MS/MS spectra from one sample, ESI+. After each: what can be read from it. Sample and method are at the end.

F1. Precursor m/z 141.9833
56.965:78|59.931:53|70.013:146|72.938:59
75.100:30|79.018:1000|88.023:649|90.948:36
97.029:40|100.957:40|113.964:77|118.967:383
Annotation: Unknown. It comes off at 6.8 min.

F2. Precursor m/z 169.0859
54.999:60|67.055:75 C5H7+|69.034:72 C4H5O+|79.055:67 C6H7+
81.070:409 C6H9+|84.960:122|109.065:1000 C7H9O+|110.068:69
111.044:313 C6H7O2+|123.080:489 C8H11O+|127.075:137 C7H11O2+|152.992:71
153.096:67|169.086:177 C9H13O3+ (precursor)
Annotation: Ion C9H13O3+, likely [M+H]+ of C9H12O3; structure open. (p = 0.87). It comes off at 7.1 min.
Possible structures for C9H12O3 [M+H]+ (probability): 3-methyl-2-(3-oxobutyl)-2H-furan-5-one, CC(=O)CCC1OC(=O)C=C1C (0.18); 3,5-dimethyl-5-(2-oxopropyl)furan-2-one, CC(=O)CC1(C)C=C(C)C(=O)O1 (0.14); CC(=O)CCC1=C(C)COC1=O (in silico) (0.07); CC(=O)CC1OC(=O)C(C)=C1C (in silico) (0.03); other (0.58)

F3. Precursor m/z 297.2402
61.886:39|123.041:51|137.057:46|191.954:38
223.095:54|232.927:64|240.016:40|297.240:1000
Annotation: Unassigned. It comes off at 7.1 min.

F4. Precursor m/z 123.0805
56.965:201|67.055:30|70.013:78|72.938:64
79.018:834 C5H3O+|81.070:87 C6H9+|82.014:30|88.023:423
90.948:26|95.086:38 C7H11+|97.008:38|100.024:167
118.035:59|123.081:1000 C8H11O+ (precursor)
Annotation: Ion C8H11O+, likely [M+H]+ of C8H10O; structure open. Likely class: Benzene and substituted derivatives. (p = 0.99). It comes off at 4.1 min.
Possible structures for C8H10O [M+H]+ (probability): 4-Methylbenzyl alcohol, Cc1ccc(CO)cc1 (0.09); Benzyl methyl ether, COCc1ccccc1 (0.06); 1-Phenylethanol, CC(O)c1ccccc1 (0.05); 2-Methylbenzyl alcohol, Cc1ccccc1CO (0.05); 2-Phenylethanol, OCCc1ccccc1 (0.04); other (0.71)

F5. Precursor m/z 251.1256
61.092:58|84.960:71|165.985:65|193.083:492 C9H14NaO3+
233.116:86|251.126:1000 C12H20NaO4+ (precursor)
Annotation: Ion formula C12H20NaO4+; adduct and structure open. (p = 0.96). It comes off at 5.3 min.

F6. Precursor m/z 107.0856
56.965:152|65.039:84 C5H5+|66.034:30|79.055:207 C6H7+
85.007:178|91.054:962 C7H7+|92.057:46|97.008:88
105.070:346|107.086:1000 C8H11+ (precursor)
Annotation: Ion formula C8H11+; adduct and structure open. (p = 1.00). It comes off at 5.5 min.
Possible structures for C8H12O [M+H-H2O]+ (probability): 2,5-dimethylcyclohexa-2,4-dien-1-ol, CC1=CC=C(C)C(O)C1 (0.07); 1,5-dimethylcyclohexa-2,4-dien-1-ol, CC1=CC=CC(C)(O)C1 (0.06); 1,4-dimethylcyclohexa-2,4-dien-1-ol, CC1=CCC(C)(O)C=C1 (0.05); other (0.82)

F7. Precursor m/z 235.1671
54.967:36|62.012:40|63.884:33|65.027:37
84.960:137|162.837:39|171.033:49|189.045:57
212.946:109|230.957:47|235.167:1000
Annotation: Unassigned. It comes off at 4.5 min.

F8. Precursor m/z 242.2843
57.070:240 C4H9+|71.086:287 C5H11+|130.159:80 C8H20N+|242.285:1000 C16H36N+ (precursor)
Annotation: Ion formula C16H36N+; adduct and structure open. Likely class: Organonitrogen compounds. (p = 1.00). It comes off at 5.4 min.

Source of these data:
Mass spectrometer: Q Exactive
Sample: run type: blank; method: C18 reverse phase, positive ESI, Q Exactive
Project: SD Zoo - Rhino fecal samples 2019
